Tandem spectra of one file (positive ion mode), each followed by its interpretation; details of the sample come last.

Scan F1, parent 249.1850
55.0182 [145] [C3H3O+ loss of C13H22O] 55.0545 [121] [C4H7+ loss of C12H18O2] 69.0700 [104] [C5H9+ loss of C11H16O2] 81.0698 [533] [C6H9+ loss of C10H16O2] 83.0484 [81] [C5H7O+ loss of C11H18O] 95.0852 [78] [C7H11+ loss of C9H14O2] 107.0845 [131] [C8H11+ loss of C8H14O2] 109.0636 [164] 111.0427 [94] 121.0993 [77] 137.0590 [999] [C8H9O2+ loss of C8H16] 138.0641 [79] 147.0796 [114] [C10H11O+ loss of C6H14O] 147.1150 [129] 151.0749 [103] [C9H11O2+ loss of C7H14] 159.1165 [88] [C12H15+ loss of C4H10O2] 203.1792 [81] [C15H23+ loss of CH2O2] 231.1736 [91] [C16H23O+ loss of H2O]
Interpretation: Composition C16H25O2+; not identified further. Observed at 2.0 min.

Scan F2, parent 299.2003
55.0182 [473] [C3H3O+] 65.0390 [242] [C5H5+] 77.0393 [999] [C6H5+] 80.0578 [295] 91.0540 [918] [C7H7+] 92.0574 [500] 104.0607 [220] 105.0696 [555] [C8H9+ loss of C12H18O2] 107.0840 [278] 115.0544 [454] [C9H7+ loss of C11H20O2] 116.0592 [589] 117.0682 [276] 128.0615 [992] [C10H8+•] 129.0702 [413] [C10H9+ loss of C10H18O2] 141.0693 [410] [C11H9+ loss of C9H18O2] 153.0689 [534] [C12H9+ loss of C8H18O2] 182.1011 [294] 258.0889 [301]
Interpretation: Composition C20H27O2+; not identified further. Observed at 1.4 min.
Structure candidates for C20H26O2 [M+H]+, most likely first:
- Norethynodrel, C#CC1(O)CCC2C3CCC4=C(CCC(=O)C4)C3CCC21C (0.32)
- C#CC1CC2C3CCC4=C(CCC(=O)C4)C3CCC2(C)C1O (0.06)
- Norethindrone, C#CC1(O)CCC2C3CCC4=CC(=O)CCC4C3CCC21C (0.04)
- something else (0.58)

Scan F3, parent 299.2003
55.0540 [851] [C4H7+] 77.0378 [254] [C6H5+] 79.0537 [655] [C6H7+] 81.0331 [247] [C5H5O+] 81.0683 [434] 86.0679 [246] 91.0541 [670] [C7H7+] 93.0700 [474] [C7H9+] 95.0848 [601] [C7H11+] 105.0690 [619] [C8H9+ loss of C12H18O2] 117.0683 [863] 128.0631 [477] 129.0690 [999] [C10H9+ loss of C10H18O2] 132.0874 [234] 142.0780 [263] [C11H10+•] 143.0851 [481] [C11H11+ loss of C9H16O2] 167.0858 [283] [C13H11+ loss of C7H16O2] 168.0887 [246]
Interpretation: Composition C20H27O2+; not identified further. Observed at 1.0 min.

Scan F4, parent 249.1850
57.0708 [321] [C4H9+ loss of C12H16O2] 67.0535 [196] [C5H7+ loss of C11H18O2] 71.0482 [165] [C4H7O+ loss of C12H18O] 79.0534 [181] [C6H7+ loss of C10H18O2] 81.0684 [618] 82.0727 [270] 83.0847 [270] [C6H11+ loss of C10H14O2] 107.0860 [350] [C8H11+ loss of C8H14O2] 117.9003 [145] 136.0829 [145] 137.0599 [999] [C8H9O2+ loss of C8H16] 138.0597 [192] 143.0828 [215] 147.1160 [174] [C11H15+ loss of C5H10O2] 151.0972 [171] 153.9725 [136] 157.1014 [181] 163.1131 [142]
Interpretation: Composition C16H25O2+; not identified further. Observed at 2.0 min.

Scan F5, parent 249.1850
53.0373 [196] 55.0165 [190] 55.0545 [275] [C4H7+ loss of C12H18O2] 69.0685 [180] 81.0704 [886] [C6H9+ loss of C10H16O2] 93.0690 [225] [C7H9+ loss of C9H16O2] 95.0474 [210] 95.0849 [242] [C7H11+ loss of C9H14O2] 104.1078 [214] 109.0651 [356] [C7H9O+ loss of C9H16O] 109.1025 [178] 111.0454 [255] 128.1127 [190] 137.0594 [999] [C8H9O2+ loss of C8H16] 137.0971 [189] 138.0639 [358] 193.1046 [171] 203.1405 [206]
Interpretation: Composition C16H25O2+; not identified further. Observed at 1.8 min.

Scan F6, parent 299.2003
55.0185 [188] [C3H3O+] 55.0543 [599] [C4H7+] 65.0386 [218] [C5H5+] 77.0389 [724] [C6H5+] 79.0532 [219] [C6H7+] 91.0543 [999] [C7H7+] 93.0695 [265] [C7H9+] 103.0542 [377] [C8H7+ loss of C12H20O2] 105.0693 [382] [C8H9+ loss of C12H18O2] 108.0524 [191] 115.0536 [490] [C9H7+ loss of C11H20O2] 117.0694 [386] [C9H9+ loss of C11H18O2] 128.0617 [886] [C10H8+•] 129.0693 [375] [C10H9+ loss of C10H18O2] 141.0696 [481] [C11H9+ loss of C9H18O2] 153.0693 [241] [C12H9+ loss of C8H18O2] 154.0778 [229] [C12H10+•] 180.0902 [188]
Interpretation: Composition C20H27O2+; not identified further. Observed at 1.5 min.

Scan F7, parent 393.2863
57.0697 [999] [C4H9+] 58.0740 [112] 69.0329 [71] [C4H5O+] 69.0707 [137] [C5H9+] 80.9470 [75] 119.0845 [264] [C9H11+] 125.0699 [200] 126.0518 [86] 208.1408 [125] 209.1274 [189] [C11H17N2O2+ loss of C10H20N2O] 218.1283 [118] [C12H16N3O+ loss of C9H21NO2] 275.1738 [194] [C16H23N2O2+ loss of C5H14N2O] 278.1650 [71] 292.2018 [98] [C16H26N3O2+ loss of C5H11NO] 294.2051 [77] 302.1868 [161] [C19H26O3+•] 303.1906 [127] 376.2575 [252] [C21H34N3O3+ loss of NH3]
Interpretation: Tentative composition C21H37N4O3+. Observed at 1.3 min.
Structure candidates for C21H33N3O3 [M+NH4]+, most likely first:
- CC(C)(C)C(=O)Nc1cc(NC(=O)C(C)(C)C)cc(NC(=O)C(C)(C)C)c1 (0.20)
- something else (0.80)

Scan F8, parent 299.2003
51.0239 [144] [C4H3+] 55.0176 [130] [C3H3O+] 55.0536 [675] [C4H7+] 57.9432 [155] 67.0552 [186] 77.0388 [945] [C6H5+] 78.0434 [149] 79.0537 [471] [C6H7+] 91.0537 [999] [C7H7+] 92.0564 [189] 105.0689 [349] [C8H9+ loss of C12H18O2] 115.0545 [364] [C9H7+ loss of C11H20O2] 128.0607 [280] 129.0696 [361] [C10H9+ loss of C10H18O2] 141.0691 [221] [C11H9+ loss of C9H18O2] 152.0612 [150] [C12H8+•] 165.0675 [155] 167.0858 [156] [C13H11+ loss of C7H16O2]
Interpretation: Composition C20H27O2+; not identified further. Observed at 1.0 min.

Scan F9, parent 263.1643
55.0182 [999] [C3H3O+] 56.0212 [100] 67.0544 [162] [C5H7+ loss of C11H16O3] 69.0335 [43] [C4H5O+ loss of C12H18O2] 69.0702 [121] [C5H9+ loss of C11H14O3] 77.0387 [68] [C6H5+ loss of C10H18O3] 79.0535 [147] [C6H7+ loss of C10H16O3] 80.0542 [93] 81.0702 [46] [C6H9+ loss of C10H14O3] 83.0481 [83] 95.0490 [122] [C6H7O+ loss of C10H16O2] 105.0706 [64] [C8H9+ loss of C8H14O3] 106.0747 [89] 107.0854 [48] [C8H11+ loss of C8H12O3] 123.0434 [123] [C7H7O2+ loss of C9H16O] 133.0629 [66] 144.9752 [48] 176.0614 [52]
Interpretation: Composition C16H23O3+; not identified further. Observed at 1.8 min.

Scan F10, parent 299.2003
55.0540 [422] [C4H7+] 69.0334 [550] [C4H5O+] 81.0685 [641] 93.0694 [913] [C7H9+] 95.0849 [553] [C7H11+] 117.0694 [999] [C9H9+ loss of C11H18O2] 119.0865 [503] 121.0993 [557] 129.0703 [714] [C10H9+ loss of C10H18O2] 131.0856 [535] [C10H11+ loss of C10H16O2] 133.1008 [613] [C10H13+ loss of C10H14O2] 143.0857 [991] [C11H11+ loss of C9H16O2] 145.1019 [443] [C11H13+ loss of C9H14O2] 157.0995 [779] 187.1114 [526] [C13H15O+ loss of C7H12O] 199.1108 [533] [C14H15O+ loss of C6H12O] 257.1514 [456] 299.2008 [412] [precursor]
Interpretation: Composition C20H27O2+; not identified further. Observed at 1.0 min.

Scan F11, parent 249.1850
55.0184 [999] [C3H3O+ loss of C13H22O] 68.0578 [395] 80.9492 [265] 81.0693 [992] [C6H9+ loss of C10H16O2] 83.0125 [320] [C4H3O2+ loss of C12H22] 91.0539 [872] [C7H7+ loss of C9H18O2] 92.0596 [85] 95.0499 [132] [C6H7O+ loss of C10H18O] 95.0844 [109] 103.0548 [370] [C8H7+ loss of C8H18O2] 107.0823 [139] 109.0651 [167] [C7H9O+ loss of C9H16O] 115.0536 [165] [C9H7+ loss of C7H18O2] 116.0482 [115] 117.0685 [364] 138.0702 [80] 143.0824 [169] 146.0342 [323]
Interpretation: Composition C16H25O2+; not identified further. Observed at 2.0 min.

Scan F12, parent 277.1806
55.0181 [948] [C3H3O+] 55.0541 [338] [C4H7+] 56.0212 [101] 67.0534 [145] [C5H7+] 69.0706 [89] [C5H9+] 77.0388 [204] [C6H5+] 79.0543 [186] [C6H7+ loss of C11H18O3] 81.0695 [999] [C6H9+ loss of C11H16O3] 83.0493 [187] [C5H7O+ loss of C12H18O2] 84.9590 [86] 93.0709 [153] 105.0699 [132] [C8H9+ loss of C9H16O3] 109.0648 [104] [C7H9O+ loss of C10H16O2] 111.0421 [87] 134.0955 [92] 137.0594 [243] [C8H9O2+ loss of C9H16O] 156.0936 [95] 201.0461 [184]
Interpretation: Composition C17H25O3+; not identified further. Observed at 1.8 min.

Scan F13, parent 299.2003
55.0544 [493] [C4H7+] 58.0364 [461] 67.0545 [977] [C5H7+] 77.0384 [398] [C6H5+] 81.0690 [999] [C6H9+] 91.0541 [619] [C7H7+] 92.0616 [448] [C7H8+•] 95.0844 [713] 117.0700 [584] [C9H9+ loss of C11H18O2] 129.0686 [788] 131.0865 [544] 133.0992 [333] 142.0782 [466] [C11H10+•] 152.1327 [425] 155.0861 [941] [C12H11+ loss of C8H16O2] 169.1003 [490] [C13H13+ loss of C7H14O2] 183.1163 [759] [C14H15+ loss of C6H12O2] 209.1320 [379] [C16H17+ loss of C4H10O2]
Interpretation: Composition C20H27O2+; not identified further. Observed at 1.4 min.

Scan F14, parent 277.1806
55.0182 [39] 57.0330 [41] [C3H5O+] 67.0528 [44] 79.0536 [84] [C6H7+ loss of C11H18O3] 81.0688 [189] [C6H9+ loss of C11H16O3] 83.0488 [69] [C5H7O+ loss of C12H18O2] 93.0696 [52] [C7H9+ loss of C10H16O3] 95.0857 [81] [C7H11+ loss of C10H14O3] 109.0630 [47] 119.0834 [48] 123.1165 [40] [C9H15+ loss of C8H10O3] 135.1147 [39] 137.0596 [999] [C8H9O2+ loss of C9H16O] 138.0616 [105] 149.0978 [40] 163.1096 [76] 175.1122 [42] [C12H15O+ loss of C5H10O2] 221.1298 [40]
Interpretation: Composition C17H25O3+; not identified further. Observed at 1.9 min.

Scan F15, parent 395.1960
245.1147 [177] [C13H18NaO3+ loss of C7H15ClO] 246.1178 [57] 259.1303 [35] 275.1263 [26] 342.2012 [24] 359.2192 [999] [C20H32NaO4+ loss of HCl] 360.2235 [224] 361.2254 [20] 395.1942 [59] [precursor]
Interpretation: Ion C20H33ClNaO4+, likely [M+Na]+ of C20H33ClO4; structure open. Observed at 2.0 min.

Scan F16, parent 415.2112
89.0590 [84] 91.0537 [78] [C7H7+] 115.0760 [31] 119.0851 [999] [C9H11+] 120.0889 [195] 135.0797 [41] [C9H11O+] 135.1162 [35] 140.0679 [30] 157.0974 [61] 199.1140 [32] 214.1272 [40] 231.1394 [45] 301.1733 [37] 318.0752 [37] 342.1763 [32] 365.2106 [40] 383.2201 [174] 415.2135 [115] [precursor]
Interpretation: Composition C24H31O6+; not identified further. Observed at 1.4 min.

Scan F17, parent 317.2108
55.0176 [314] [C3H3O+] 55.0547 [185] [C4H7+] 79.0539 [430] [C6H7+] 81.0702 [244] [C6H9+] 91.0541 [999] [C7H7+] 93.0692 [494] [C7H9+] 95.0853 [188] [C7H11+] 105.0710 [206] 109.1019 [181] [C8H13+] 117.0692 [225] [C9H9+] 119.0860 [236] [C9H11+ loss of C11H18O3] 129.0696 [485] [C10H9+ loss of C10H20O3] 131.0851 [616] [C10H11+ loss of C10H18O3] 133.1006 [334] [C10H13+ loss of C10H16O3] 142.0747 [185] 145.1005 [239] [C11H13+ loss of C9H16O3] 157.0988 [235] 183.1160 [238] [C14H15+ loss of C6H14O3]
Interpretation: Ion C20H29O3+, likely [M+H]+ of C20H28O3; structure open. Observed at 1.5 min.

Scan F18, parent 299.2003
55.0544 [294] [C4H7+] 65.0382 [267] [C5H5+] 67.0535 [430] [C5H7+] 77.0378 [552] [C6H5+] 79.0540 [409] [C6H7+] 81.0688 [131] 91.0537 [999] [C7H7+] 105.0689 [351] [C8H9+ loss of C12H18O2] 115.0537 [981] [C9H7+ loss of C11H20O2] 116.0606 [190] 128.0618 [868] [C10H8+•] 129.0693 [636] [C10H9+ loss of C10H18O2] 130.0752 [189] 141.0694 [686] [C11H9+ loss of C9H18O2] 142.0763 [223] 153.0690 [494] [C12H9+ loss of C8H18O2] 154.0774 [197] [C12H10+•] 155.0844 [231]
Interpretation: Composition C20H27O2+; not identified further. Observed at 1.5 min.

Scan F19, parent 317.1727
55.0542 [432] [C4H7+] 67.0543 [476] [C5H7+] 79.0534 [999] [C6H7+] 81.0694 [764] [C6H9+] 91.0541 [475] [C7H7+] 93.0677 [762] 95.0848 [404] [C7H11+] 105.0713 [466] 107.0497 [607] [C7H7O+] 107.0862 [645] [C8H11+] 129.9587 [406] 131.0847 [689] [C10H11+ loss of C7H15NaO4] 159.0555 [504] 160.0730 [422] 161.0447 [353] 171.0773 [555] [C10H12NaO+ loss of C7H14O3] 191.1408 [559] [C11H20NaO+ loss of C6H6O3] 301.1600 [383]
Interpretation: Composition C17H26NaO4+; not identified further. Observed at 2.0 min.

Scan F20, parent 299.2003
67.0542 [290] [C5H7+] 79.0540 [999] [C6H7+] 81.0695 [501] [C6H9+] 91.0543 [262] [C7H7+] 107.0855 [332] [C8H11+ loss of C12H16O2] 119.0851 [332] [C9H11+ loss of C11H16O2] 155.0460 [282] 155.0852 [440] [C12H11+ loss of C8H16O2] 157.1013 [315] [C12H13+ loss of C8H14O2] 161.0958 [280] [C11H13O+ loss of C9H14O] 167.0823 [274] 172.1190 [259] 181.1009 [270] [C14H13+ loss of C6H14O2] 185.0960 [344] [C13H13O+ loss of C7H14O] 197.1298 [518] 199.1475 [392] [C15H19+ loss of C5H8O2] 205.1221 [287] [C13H17O2+ loss of C7H10] 299.2000 [591] [precursor]
Interpretation: Composition C20H27O2+; not identified further. Observed at 1.4 min.

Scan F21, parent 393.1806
223.1284 [24] 245.1151 [294] [C13H18NaO3+ loss of C7H13ClO] 246.1166 [32] 259.1295 [25] 269.1366 [21] 275.1253 [35] 321.1725 [31] 339.1881 [53] 340.1896 [42] 357.2034 [999] [C20H30NaO4+ loss of HCl] 358.2066 [210] 359.2102 [46] 376.2601 [46] 393.1791 [81] [precursor]
Interpretation: Ion C20H31ClNaO4+, likely [M+Na]+ of C20H31ClO4; structure open. Observed at 1.5 min.

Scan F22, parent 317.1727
55.0540 [479] [C4H7+] 57.0683 [258] 67.0544 [646] [C5H7+] 68.9960 [404] 69.0320 [396] [C2H6NaO+] 77.0394 [448] [C6H5+] 79.0543 [493] [C6H7+] 80.0576 [264] 81.0686 [407] 91.0542 [532] [C7H7+] 95.0842 [401] 105.0692 [999] [C8H9+] 106.0657 [420] 115.0548 [436] [C9H7+] 119.0845 [389] [C9H11+ loss of C8H15NaO4] 156.0665 [241] 185.0960 [234] 199.1098 [381] [C12H16NaO+ loss of C5H10O3]
Interpretation: Composition C17H26NaO4+; not identified further. Observed at 1.9 min.
Structure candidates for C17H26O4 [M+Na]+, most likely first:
- Embelin, CCCCCCCCCCCC1=C(O)C(=O)C=C(O)C1=O (0.24)
- something else (0.76)

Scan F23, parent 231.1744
55.0168 [476] [C3H3O+ loss of C13H20] 55.0541 [999] [C4H7+ loss of C12H16O] 56.0578 [388] 65.0387 [306] [C5H5+ loss of C11H18O] 67.0541 [505] [C5H7+ loss of C11H16O] 77.0387 [977] [C6H5+ loss of C10H18O] 79.0537 [567] [C6H7+ loss of C10H16O] 81.0689 [290] [C6H9+ loss of C10H14O] 91.0532 [521] [C7H7+ loss of C9H16O] 93.0689 [404] [C7H9+ loss of C9H14O] 105.0691 [798] [C8H9+ loss of C8H14O] 107.0838 [616] 115.0541 [965] [C9H7+ loss of C7H16O] 119.0850 [519] [C9H11+ loss of C7H12O] 123.0789 [328] 135.0789 [363] 145.0623 [368] 217.0747 [317]
Interpretation: Composition C16H23O+; not identified further. Observed at 1.7 min.
Structure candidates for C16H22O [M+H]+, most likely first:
- Hexadeca-7,12,14-trien-10-ynal, CC=CC=CC#CCC=CCCCCCC=O (0.08)
- CC=CCCC#CC=CC=CCCCCC=O (in silico) (0.03)
- something else (0.89)

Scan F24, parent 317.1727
53.0393 [369] [C4H5+] 55.0548 [458] [C4H7+] 57.0697 [432] [C4H9+] 69.0700 [362] [C5H9+] 71.0864 [451] [C5H11+] 79.0547 [388] [C6H7+] 83.0482 [369] [C5H7O+] 93.0698 [999] [C7H9+] 105.0689 [545] [C8H9+] 107.0469 [432] [C5H8NaO+] 107.0852 [507] [C8H11+] 108.0534 [384] 141.0680 [372] 143.0832 [621] 153.0206 [367] 171.1179 [439] 197.1297 [548] 199.1469 [591] [C15H19+ loss of C2H7NaO4]
Interpretation: Composition C17H26NaO4+; not identified further. Observed at 1.9 min.

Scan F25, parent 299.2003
55.0546 [532] [C4H7+] 69.0707 [999] [C5H9+] 81.0694 [637] [C6H9+] 93.0712 [998] 130.0727 [436] 142.0747 [510] 145.1013 [898] [C11H13+ loss of C9H14O2] 155.0852 [568] [C12H11+ loss of C8H16O2] 159.1158 [596] [C12H15+ loss of C8H12O2] 171.1170 [599] [C13H15+ loss of C7H12O2] 173.1327 [570] [C13H17+ loss of C7H10O2] 199.1477 [457] [C15H19+ loss of C5H8O2] 211.1464 [447] 239.1781 [500] [C18H23+ loss of C2H4O2] 243.1370 [417] [C16H19O2+ loss of C4H8] 253.1938 [631] [C19H25+ loss of CH2O2] 263.1768 [421] 299.2007 [597] [precursor]
Interpretation: Composition C20H27O2+; not identified further. Observed at 1.6 min.

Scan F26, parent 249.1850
53.0392 [70] [C4H5+ loss of C12H20O2] 55.0181 [100] [C3H3O+ loss of C13H22O] 55.0544 [135] [C4H7+ loss of C12H18O2] 56.0204 [72] 67.0536 [175] [C5H7+ loss of C11H18O2] 79.0537 [72] [C6H7+ loss of C10H18O2] 81.0693 [351] [C6H9+ loss of C10H16O2] 83.0850 [73] [C6H11+ loss of C10H14O2] 93.0688 [71] 95.0846 [94] [C7H11+ loss of C9H14O2] 97.0627 [81] 109.0630 [152] 121.1000 [77] 133.0999 [91] 137.0594 [999] [C8H9O2+ loss of C8H16] 138.0618 [240] 147.1144 [87] 161.0962 [125] [C11H13O+ loss of C5H12O]
Interpretation: Composition C16H25O2+; not identified further. Observed at 1.8 min.

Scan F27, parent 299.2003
55.0547 [519] [C4H7+] 91.0543 [670] [C7H7+] 93.0696 [358] [C7H9+] 105.0689 [237] [C8H9+ loss of C12H18O2] 117.0693 [377] [C9H9+ loss of C11H18O2] 128.0637 [184] 129.0696 [999] [C10H9+ loss of C10H18O2] 130.0757 [243] 131.0859 [163] [C10H11+ loss of C10H16O2] 141.0689 [241] [C11H9+ loss of C9H18O2] 142.0775 [183] [C11H10+•] 143.0838 [539] 144.0896 [163] 154.0769 [231] [C12H10+•] 155.0856 [403] [C12H11+ loss of C8H16O2] 157.1018 [242] [C12H13+ loss of C8H14O2] 169.1005 [617] [C13H13+ loss of C7H14O2] 197.1314 [177] [C15H17+ loss of C5H10O2]
Interpretation: Composition C20H27O2+; not identified further. Observed at 1.5 min.

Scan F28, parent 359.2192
55.0541 [242] [C4H7+] 57.0339 [105] [C3H5O+] 67.0539 [93] [C5H7+] 79.0545 [269] [C6H7+] 81.0705 [138] [C6H9+] 91.0537 [999] [C7H7+] 96.0789 [82] 103.0575 [102] 117.0695 [150] [C9H9+] 119.0834 [99] 128.0601 [88] 129.0702 [214] [C10H9+] 131.0465 [92] [C7H8NaO+] 133.0629 [75] [C7H10NaO+] 145.1009 [82] [C11H13+] 147.0752 [78] 165.0715 [140] 196.0863 [161]
Interpretation: Ion C20H32NaO4+, likely [M+Na]+ of C20H32O4; structure open. Observed at 1.3 min.

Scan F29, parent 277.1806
55.0543 [72] [C4H7+] 57.0701 [66] [C4H9+] 67.0532 [56] [C5H7+] 69.0704 [50] [C5H9+] 81.0697 [195] [C6H9+ loss of C11H16O3] 82.0749 [38] 83.0858 [61] [C6H11+ loss of C11H14O3] 95.0854 [85] [C7H11+ loss of C10H14O3] 97.0642 [46] [C6H9O+ loss of C11H16O2] 109.0658 [52] 109.1004 [44] [C8H13+ loss of C9H12O3] 111.0434 [69] [C6H7O2+ loss of C11H18O] 135.0791 [36] 137.0591 [999] [C8H9O2+ loss of C9H16O] 138.0631 [106] 149.0961 [38] 163.1115 [51] [C11H15O+ loss of C6H10O2] 201.0442 [60]
Interpretation: Composition C17H25O3+; not identified further. Observed at 1.8 min.

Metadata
Organism: Tunicata
Acquired on: 6545 Q-TOF LC/MS
Preparation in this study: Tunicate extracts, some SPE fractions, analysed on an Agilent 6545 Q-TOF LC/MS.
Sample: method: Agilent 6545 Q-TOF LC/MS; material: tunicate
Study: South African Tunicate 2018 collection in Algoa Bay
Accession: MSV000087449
